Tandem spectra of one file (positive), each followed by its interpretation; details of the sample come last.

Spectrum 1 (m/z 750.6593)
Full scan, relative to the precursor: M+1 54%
MAJOR: 57.0699 [C4H9+] / 67.0540 [C5H7+] / 69.0698 [C5H9+] / 81.0696 [C6H9+] / 83.0853 [C6H11+] / 85.1010 [C6H13+] / 88.1119 / 93.0696 [C7H9+] / 95.0853 [C7H11+] / 97.1012 [C7H13+] / 109.1009 [C8H13+] / 121.1009 [C9H13+] / 123.1165 [C9H15+] / 135.1165 [C10H15+] / 137.1320 [C10H17+] / 237.2202 [C16H29O+] / 451.3767 [C28H51O4+] / 465.3945 / 479.4069 [C30H55O4+] / 507.4361 / 547.4714 [C35H63O4+] / 575.4982.
ID: Ion formula C46H88NO6+; adduct and structure open. Class: Glycerolipids. Confidence 1.00. Retention 1387 s. CE 30.

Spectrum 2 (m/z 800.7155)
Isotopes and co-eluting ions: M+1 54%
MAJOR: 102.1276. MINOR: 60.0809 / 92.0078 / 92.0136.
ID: Not annotated. Retention 1393 s. CE 30.

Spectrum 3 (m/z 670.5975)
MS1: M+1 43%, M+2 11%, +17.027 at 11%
MAJOR: 57.0382 / 57.0699 [C4H9+] / 71.0492 [C4H7O+] / 71.0853 [C5H11+] / 81.0697 [C6H9+] / 83.0850 [C6H11+] / 85.1009 [C6H13+] / 92.0086 / 92.0137 / 95.0854 [C7H11+] / 109.1010 [C8H13+] / 123.1165 [C9H15+] / 141.0736 / 160.9068 / 166.0403 / 309.1266 / 369.2977 / 383.3139 [C23H43O4+] / 397.3294 [C24H45O4+] / 529.4449 [C31H61O6+] / 565.5090 / 600.3406.
ID: Tentative composition C40H80NO6+. Retention 1381 s. CE 30.

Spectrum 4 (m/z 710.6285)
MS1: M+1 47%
MAJOR: 57.0700 [C4H9+] / 67.0541 [C5H7+] / 69.0699 [C5H9+] / 71.0853 [C5H11+] / 81.0696 [C6H9+] / 83.0852 [C6H11+] / 85.1010 [C6H13+] / 95.0853 [C7H11+] / 97.1009 [C7H13+] / 109.1010 [C8H13+] / 121.1012 [C9H13+] / 123.1165 [C9H15+] / 127.1115 [C8H15O+] / 137.1318 [C10H17+] / 423.3449 [C26H47O4+] / 437.3631 / 439.3752 / 451.3784 [C28H51O4+] / 465.3940 [C29H53O4+] / 521.4554 [C33H61O4+] / 549.4874 [C35H65O4+] / 563.5005 [C36H67O4+].
ID: [M+NH4]+ of TG 40:1, C43H80O6 (rule-based lipid annotation). Retention 1373 s. CE 30.

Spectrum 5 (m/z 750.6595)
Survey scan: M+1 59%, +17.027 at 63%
MAJOR: 55.0543 [C4H7+] / 67.0542 [C5H7+] / 69.0696 [C5H9+] / 81.0697 [C6H9+] / 83.0852 [C6H11+] / 88.1117 / 95.0851 [C7H11+] / 97.1011 [C7H13+] / 109.1011 [C8H13+] / 111.1165 [C8H15+] / 121.1010 [C9H13+] / 135.1167 [C10H15+] / 149.1319 [C11H17+] / 237.2210 [C16H29O+] / 479.4071 [C30H55O4+] / 493.4187 / 519.4334 / 547.4739. MINOR: 79.0540 [C6H7+] / 283.7440 / 497.2352 / 697.1863.
ID: Ion formula C46H88NO6+; adduct and structure open. Class: Glycerolipids. Confidence 1.00. Retention 1380 s. CE 30.

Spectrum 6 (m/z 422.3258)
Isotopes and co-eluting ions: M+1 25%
MAJOR: 57.0699 [C4H9+] / 71.0853 [C5H11+] / 102.1276 / 149.0230 [C8H5O3+] / 167.0337 [C8H7O4+]. MINOR: 83.1090 / 92.0093 / 128.9706 / 201.1988 / 214.9901 / 389.4174.
ID: Ion C25H44NO4+, likely [M+NH4]+ of C25H40O4; structure open. Class: Benzene and substituted derivatives. Confidence 0.92. Retention 1377 s. CE 30.

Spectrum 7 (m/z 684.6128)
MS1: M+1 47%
MAJOR: 57.0700 [C4H9+] / 67.0545 [C5H7+] / 69.0698 [C5H9+] / 71.0492 [C4H7O+] / 71.0854 [C5H11+] / 81.0698 [C6H9+] / 83.0852 [C6H11+] / 85.1009 [C6H13+] / 92.0084 / 95.0854 [C7H11+] / 97.1011 [C7H13+] / 99.0805 [C6H11O+] / 109.1010 [C8H13+] / 123.1171 [C9H15+] / 127.1109 [C8H15O+] / 397.3298 [C24H45O4+] / 411.3457 [C25H47O4+] / 425.3617 [C26H49O4+] / 439.3763 [C27H51O4+] / 523.4705 [C33H63O4+] / 551.5017 [C35H67O4+] / 579.5366 [C40H69NO+•].
ID: Lipid: TG 38:0 (C41H78O6, [M+NH4]+). Only the total of carbons and double bonds is known. Retention 1378 s. CE 30.

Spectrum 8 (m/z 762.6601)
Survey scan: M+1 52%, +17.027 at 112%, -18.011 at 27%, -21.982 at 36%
MAJOR: 67.0543 [C5H7+] / 69.0699 [C5H9+] / 75.0199 / 79.0341 / 79.0543 [C6H7+] / 81.0699 [C6H9+] / 83.0859 [C6H11+] / 89.0807 / 92.0096 / 93.0700 [C7H9+] / 95.0857 [C7H11+] / 97.1011 [C7H13+] / 121.1016 [C9H13+] / 135.1169 [C10H15+] / 223.0521 / 476.1065 / 491.4112 / 493.4227 [C31H57O4+] / 499.8133 / 519.4361 / 543.7242 / 693.0001.
ID: Tentative composition C47H88NO6+. Retention 1393 s. CE 30.

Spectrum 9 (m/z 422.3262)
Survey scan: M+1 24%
MAJOR: 71.0853 [C5H11+] / 149.0228 [C8H5O3+] / 167.0337 [C8H7O4+]. MINOR: 57.0701 [C4H9+] / 102.1282 / 121.0449 / 312.9453.
ID: Ion C25H44NO4+, likely [M+NH4]+ of C25H40O4; structure open. Class: Benzene and substituted derivatives. Confidence 0.94. Retention 1391 s. CE 30.

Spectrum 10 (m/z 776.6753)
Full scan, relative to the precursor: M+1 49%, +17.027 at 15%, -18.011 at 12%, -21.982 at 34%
MAJOR: 55.0544 [C4H7+] / 57.0700 [C4H9+] / 67.0540 [C5H7+] / 69.0698 [C5H9+] / 81.0697 [C6H9+] / 83.0853 [C6H11+] / 92.0071 / 92.0129 / 93.0696 [C7H9+] / 95.0852 [C7H11+] / 97.1012 [C7H13+] / 107.0855 [C8H11+] / 109.1011 [C8H13+] / 111.1166 [C8H15+] / 121.1009 [C9H13+] / 123.1166 [C9H15+] / 135.1166 [C10H15+] / 209.1905 [C14H25O+] / 237.2213 [C16H29O+] / 505.4249 [C32H57O4+] / 519.4392 [C33H59O4+] / 533.4547 [C34H61O4+].
ID: triacylglycerol; TG 45:3; C48H86O6; [M+NH4]+. Retention 1389 s. CE 30.

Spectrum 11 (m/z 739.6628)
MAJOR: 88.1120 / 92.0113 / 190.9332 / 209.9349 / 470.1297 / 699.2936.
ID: Not annotated. Retention 1385 s. CE 30.

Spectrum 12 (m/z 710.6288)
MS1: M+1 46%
MAJOR: 57.0700 [C4H9+] / 67.0541 [C5H7+] / 69.0697 [C5H9+] / 71.0854 [C5H11+] / 81.0696 [C6H9+] / 83.0853 [C6H11+] / 85.1011 [C6H13+] / 95.0854 [C7H11+] / 97.1009 [C7H13+] / 99.0802 [C6H11O+] / 109.1010 [C8H13+] / 121.1009 [C9H13+] / 123.1163 [C9H15+] / 135.1164 [C10H15+] / 239.2368 [C16H31O+] / 265.2508 / 411.3454 [C25H47O4+] / 437.3614 [C27H49O4+] / 439.3752 / 577.5182 [C37H69O4+]. MINOR: 93.0699 [C7H9+] / 111.1171 [C8H15+].
ID: Level 3: TG 40:1 | C43H80O6 | [M+NH4]+. Retention 1386 s. CE 30.

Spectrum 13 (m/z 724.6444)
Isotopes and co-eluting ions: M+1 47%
MAJOR: 57.0701 [C4H9+] / 67.0545 [C5H7+] / 69.0701 [C5H9+] / 71.0856 [C5H11+] / 81.0697 [C6H9+] / 83.0854 [C6H11+] / 85.1012 [C6H13+] / 95.0854 [C7H11+] / 97.1015 [C7H13+] / 109.1012 [C8H13+] / 121.1012 [C9H13+] / 123.1169 [C9H15+] / 135.1169 [C10H15+] / 437.3626 [C27H49O4+] / 451.3795 / 453.3938 [C28H53O4+] / 465.3955 / 479.4097 [C30H55O4+] / 507.4415 / 521.4578 / 535.4729 / 549.4863 [C35H65O4+].
ID: [M+NH4]+ of TG 41:1, C44H82O6 (rule-based lipid annotation). Only the total of carbons and double bonds is known. Retention 1382 s. CE 30.

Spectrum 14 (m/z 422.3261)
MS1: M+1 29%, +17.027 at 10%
MAJOR: 57.0701 [C4H9+] / 71.0856 [C5H11+] / 149.0228 [C8H5O3+] / 167.0337 [C8H7O4+]. MINOR: 102.1281 / 165.9427 / 320.8358 / 328.2032 / 409.1589.
ID: Ion C25H44NO4+, likely [M+NH4]+ of C25H40O4; structure open. Class: Benzene and substituted derivatives. Confidence 0.93. Retention 1384 s. CE 30.

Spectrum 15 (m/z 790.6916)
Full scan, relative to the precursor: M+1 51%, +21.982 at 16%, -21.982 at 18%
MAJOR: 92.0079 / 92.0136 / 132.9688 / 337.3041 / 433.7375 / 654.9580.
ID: No confident match or formula. Retention 1375 s. CE 30.

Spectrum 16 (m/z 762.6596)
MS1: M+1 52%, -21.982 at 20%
MAJOR: 55.0542 [C4H7+] / 67.0540 [C5H7+] / 69.0698 [C5H9+] / 81.0696 [C6H9+] / 83.0854 [C6H11+] / 92.0098 / 93.0695 [C7H9+] / 95.0852 [C7H11+] / 97.1010 [C7H13+] / 107.0855 [C8H11+] / 109.1010 [C8H13+] / 111.1166 [C8H15+] / 121.1009 [C9H13+] / 123.1167 [C9H15+] / 135.1163 [C10H15+] / 209.1895 [C14H25O+] / 491.4084 [C31H55O4+] / 505.4236 [C32H57O4+] / 519.4402 [C33H59O4+]. MINOR: 57.0701 [C4H9+] / 149.1326 [C11H17+] / 191.1783 [C14H23+].
ID: Lipid: TG 44:3 (C47H84O6, [M+NH4]+). Only the total of carbons and double bonds is known. Retention 1373 s. CE 30.

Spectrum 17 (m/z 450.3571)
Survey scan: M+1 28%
MAJOR: 60.0808 [C3H10N+] / 149.0229 [C8H5O3+]. MINOR: 92.0112.
ID: Ion formula C27H48NO4+; adduct and structure open. Confidence 0.97. Retention 1376 s. CE 30.

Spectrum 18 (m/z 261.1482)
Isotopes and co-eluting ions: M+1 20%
MAJOR: 57.0700 [C4H9+] / 71.0854 [C5H11+] / 149.0231 [C8H5O3+]. MINOR: 121.0280.
ID: Ion formula C16H21O3+; adduct and structure open. Class: Benzene and substituted derivatives. Confidence 1.00. Retention 1392 s. CE 30.

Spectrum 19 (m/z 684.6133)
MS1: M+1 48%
MAJOR: 57.0699 [C4H9+] / 71.0854 [C5H11+] / 81.0698 [C6H9+] / 83.0852 [C6H11+] / 85.0643 [C5H9O+] / 85.1010 [C6H13+] / 92.0109 / 95.0854 [C7H11+] / 97.1008 [C7H13+] / 99.0802 [C6H11O+] / 109.1010 [C8H13+] / 239.2383 / 383.3177 / 397.3306 [C24H45O4+] / 411.3455 [C25H47O4+] / 551.5051 [C38H65NO+•] / 565.5156. MINOR: 67.0545 [C5H7+] / 69.0699 [C5H9+] / 123.1166 [C9H15+] / 250.1682 / 390.0641.
ID: Ion formula C41H82NO6+; adduct and structure open. Class: Glycerolipids. Confidence 1.00. Retention 1392 s. CE 30.

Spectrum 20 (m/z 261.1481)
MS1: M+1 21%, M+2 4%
MAJOR: 57.0700 [C4H9+] / 71.0854 [C5H11+] / 149.0230 [C8H5O3+]. MINOR: 121.0280.
ID: Ion formula C16H21O3+; adduct and structure open. Class: Benzene and substituted derivatives. Confidence 1.00. Retention 1384 s. CE 30.

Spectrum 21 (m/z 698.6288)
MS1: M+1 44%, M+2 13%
MAJOR: 57.0701 [C4H9+] / 67.0542 [C5H7+] / 69.0699 [C5H9+] / 71.0853 [C5H11+] / 81.0698 [C6H9+] / 83.0852 [C6H11+] / 85.1011 [C6H13+] / 92.0100 / 95.0854 [C7H11+] / 97.1010 [C7H13+] / 109.1010 [C8H13+] / 123.1167 [C9H15+] / 141.1269 [C9H17O+] / 345.2639 / 358.7207 / 411.3457 [C25H47O4+] / 425.3589 / 439.3771 [C27H51O4+] / 453.3953 / 523.4708 [C33H63O4+] / 537.4890 / 541.3085.
ID: triacylglycerol; TG 39:0; C42H80O6; [M+NH4]+. Sum composition; the individual chains are not resolved. Retention 1388 s. CE 30.

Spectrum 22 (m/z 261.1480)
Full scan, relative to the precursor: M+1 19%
MAJOR: 57.0699 [C4H9+] / 71.0854 [C5H11+] / 149.0230 [C8H5O3+]. MINOR: 121.0283.
ID: Ion formula C16H21O3+; adduct and structure open. Class: Benzene and substituted derivatives. Confidence 1.00. Retention 1375 s. CE 30.

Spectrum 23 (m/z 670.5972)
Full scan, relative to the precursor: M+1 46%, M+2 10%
MAJOR: 57.0700 [C4H9+] / 71.0491 [C4H7O+] / 71.0853 [C5H11+] / 81.0696 [C6H9+] / 83.0852 [C6H11+] / 85.0646 [C5H9O+] / 85.1010 [C6H13+] / 95.0853 [C7H11+] / 109.1010 [C8H13+] / 239.2364 [C16H31O+] / 383.3137 [C23H43O4+] / 397.3305 [C24H45O4+] / 551.5029 [C35H67O4+] / 565.5223. MINOR: 67.0543 [C5H7+] / 69.0700 [C5H9+] / 92.0071 / 92.0132 / 97.0694 / 97.1010 [C7H13+] / 123.1166 [C9H15+] / 379.8982.
ID: Ion C40H80NO6+, likely [M+NH4]+ of C40H76O6; structure open. Class: Glycerolipids. Confidence 0.99. Retention 1374 s. CE 30.

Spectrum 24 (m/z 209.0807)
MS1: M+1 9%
MAJOR: 149.0230 [C8H5O3+].
ID: Ion C11H13O4+, likely [M+H]+ of C11H12O4; structure open. Class: Benzene and substituted derivatives. Confidence 1.00. Retention 1393 s. CE 30.
Candidates for C11H12O4 [M+H]+, with the chance of each: 2-propoxycarbonylbenzoic acid, CCCOC(=O)c1ccccc1C(=O)O (0.27) | none of these (0.73)

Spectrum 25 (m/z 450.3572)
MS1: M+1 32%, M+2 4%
MAJOR: 60.0808 [C3H10N+]. MINOR: 71.0855 / 92.0120 / 149.0230 [C8H5O3+].
ID: Ion formula C27H48NO4+; adduct and structure open. Confidence 0.97. Retention 1382 s. CE 30.

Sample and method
Organism: Mus musculus
Acquired on: Thermo Q Exactive Orbitrap
This injection: time: 96 h; material: differentiated adipocytes (cultured cells); dose: 100 uM; genotype: wild type; strain: 3T3-L1; treatment: branched-chain fatty acid mix (iso-FA 16:0, iso-FA 17:0, anteiso-FA 17:0)
Data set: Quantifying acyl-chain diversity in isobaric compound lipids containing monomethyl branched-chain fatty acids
